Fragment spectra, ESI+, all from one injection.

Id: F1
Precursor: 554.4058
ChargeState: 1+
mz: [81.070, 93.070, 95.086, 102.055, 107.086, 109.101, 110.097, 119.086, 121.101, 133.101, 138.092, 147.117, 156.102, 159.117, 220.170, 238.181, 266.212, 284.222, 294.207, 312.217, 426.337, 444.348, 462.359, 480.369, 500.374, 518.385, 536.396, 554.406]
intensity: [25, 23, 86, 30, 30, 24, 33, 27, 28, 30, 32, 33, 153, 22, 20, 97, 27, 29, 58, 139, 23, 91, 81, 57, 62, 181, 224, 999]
Composition C31H56NO7+; not identified further. Estimated probability 0.91. Eluted at 8.2 min.
Annotated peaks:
554.406 = C31H56NO7+ precursor
536.396 = C31H54NO6+
518.385 = C31H52NO5+
500.374 = C31H50NO4+
480.369 = C28H50NO5+
462.359 = C28H48NO4+
444.348 = C28H46NO3+
426.337 = C28H44NO2+
312.217 = C17H30NO4+
294.207 = C17H28NO3+
284.222 = C16H30NO3+
266.212 = C16H28NO2+
238.181 = C14H24NO2+
220.170 = C14H22NO+
159.117 = C12H15+
156.102 = C8H14NO2+
147.117 = C11H15+
138.092 = C8H12NO+
133.101 = C10H13+
121.101 = C9H13+
119.086 = C9H11+
110.097 = C7H12N+
109.101 = C8H13+
107.086 = C8H11+
102.055 = C4H8NO2+
95.086 = C7H11+
93.070 = C7H9+
81.070 = C6H9+

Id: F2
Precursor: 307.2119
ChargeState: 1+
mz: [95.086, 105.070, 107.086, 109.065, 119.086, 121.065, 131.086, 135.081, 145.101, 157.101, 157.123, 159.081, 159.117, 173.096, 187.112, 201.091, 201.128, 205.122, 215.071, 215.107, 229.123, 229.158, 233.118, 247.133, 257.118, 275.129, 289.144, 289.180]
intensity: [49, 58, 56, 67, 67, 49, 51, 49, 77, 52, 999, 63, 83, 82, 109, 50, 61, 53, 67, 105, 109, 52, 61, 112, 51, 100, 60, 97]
Likely formula C15H30O6 ([M+H]+, ion C15H31O6+). Estimated probability 1.00. Eluted at 8.4 min.
Annotated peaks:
205.122 = C13H17O2+
159.117 = C12H15+
159.081 = C11H11O+
157.123 = C9H17O2+
157.101 = C12H13+
145.101 = C11H13+
135.081 = C9H11O+
131.086 = C10H11+
121.065 = C8H9O+
119.086 = C9H11+
109.065 = C7H9O+
107.086 = C8H11+
105.070 = C8H9+
95.086 = C7H11+

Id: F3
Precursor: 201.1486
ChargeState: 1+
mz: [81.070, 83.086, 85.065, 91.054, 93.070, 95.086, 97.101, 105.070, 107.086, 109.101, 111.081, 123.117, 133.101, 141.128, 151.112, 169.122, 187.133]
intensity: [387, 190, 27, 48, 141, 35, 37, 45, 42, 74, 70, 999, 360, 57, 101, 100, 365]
Likely formula C11H20O3 ([M+H]+, ion C11H21O3+). Estimated probability 0.93. Eluted at 8.6 min.
Annotated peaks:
187.133 = C10H19O3+
169.122 = C10H17O2+
151.112 = C10H15O+
141.128 = C9H17O+
133.101 = C10H13+
123.117 = C9H15+
111.081 = C7H11O+
109.101 = C8H13+
107.086 = C8H11+
105.070 = C8H9+
93.070 = C7H9+
91.054 = C7H7+
83.086 = C6H11+
81.070 = C6H9+

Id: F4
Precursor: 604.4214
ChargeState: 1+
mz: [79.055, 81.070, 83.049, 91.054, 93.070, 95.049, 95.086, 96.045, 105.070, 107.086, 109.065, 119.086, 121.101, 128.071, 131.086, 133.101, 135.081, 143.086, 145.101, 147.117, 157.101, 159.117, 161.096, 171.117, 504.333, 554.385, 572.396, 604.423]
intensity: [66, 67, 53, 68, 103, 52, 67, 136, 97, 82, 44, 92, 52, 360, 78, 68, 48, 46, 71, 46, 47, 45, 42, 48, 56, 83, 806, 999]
Composition C35H58NO7+; not identified further. Estimated probability 0.99. Eluted at 8.7 min.
Annotated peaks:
604.423 = C35H58NO7+ precursor
572.396 = C34H54NO6+
554.385 = C34H52NO5+
504.333 = C29H46NO6+
171.117 = C13H15+
161.096 = C11H13O+
159.117 = C12H15+
157.101 = C12H13+
147.117 = C11H15+
145.101 = C11H13+
143.086 = C11H11+
135.081 = C9H11O+
133.101 = C10H13+
131.086 = C10H11+
128.071 = C6H10NO2+
121.101 = C9H13+
119.086 = C9H11+
109.065 = C7H9O+
107.086 = C8H11+
105.070 = C8H9+
96.045 = C5H6NO+
95.086 = C7H11+
95.049 = C6H7O+
93.070 = C7H9+
91.054 = C7H7+
83.049 = C5H7O+
81.070 = C6H9+
79.055 = C6H7+

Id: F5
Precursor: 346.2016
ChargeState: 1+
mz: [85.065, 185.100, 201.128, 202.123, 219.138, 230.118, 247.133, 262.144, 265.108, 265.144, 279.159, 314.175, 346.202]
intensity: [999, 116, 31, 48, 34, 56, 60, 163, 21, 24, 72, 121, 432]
Composition C20H28NO4+; not identified further. Estimated probability 1.00. Eluted at 8.8 min.
Annotated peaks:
346.202 = C20H28NO4+ precursor
314.175 = C19H24NO3+
279.159 = C16H23O4+
262.144 = C15H20NO3+
247.133 = C15H19O3+
230.118 = C14H16NO2+
202.123 = C13H16NO+
85.065 = C5H9O+

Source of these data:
Instrument: Q Exactive
Study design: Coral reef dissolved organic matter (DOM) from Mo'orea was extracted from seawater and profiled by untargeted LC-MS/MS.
Sample: run type: standard; method: Q Exactive LC-MS/MS, PPL extract
Dataset: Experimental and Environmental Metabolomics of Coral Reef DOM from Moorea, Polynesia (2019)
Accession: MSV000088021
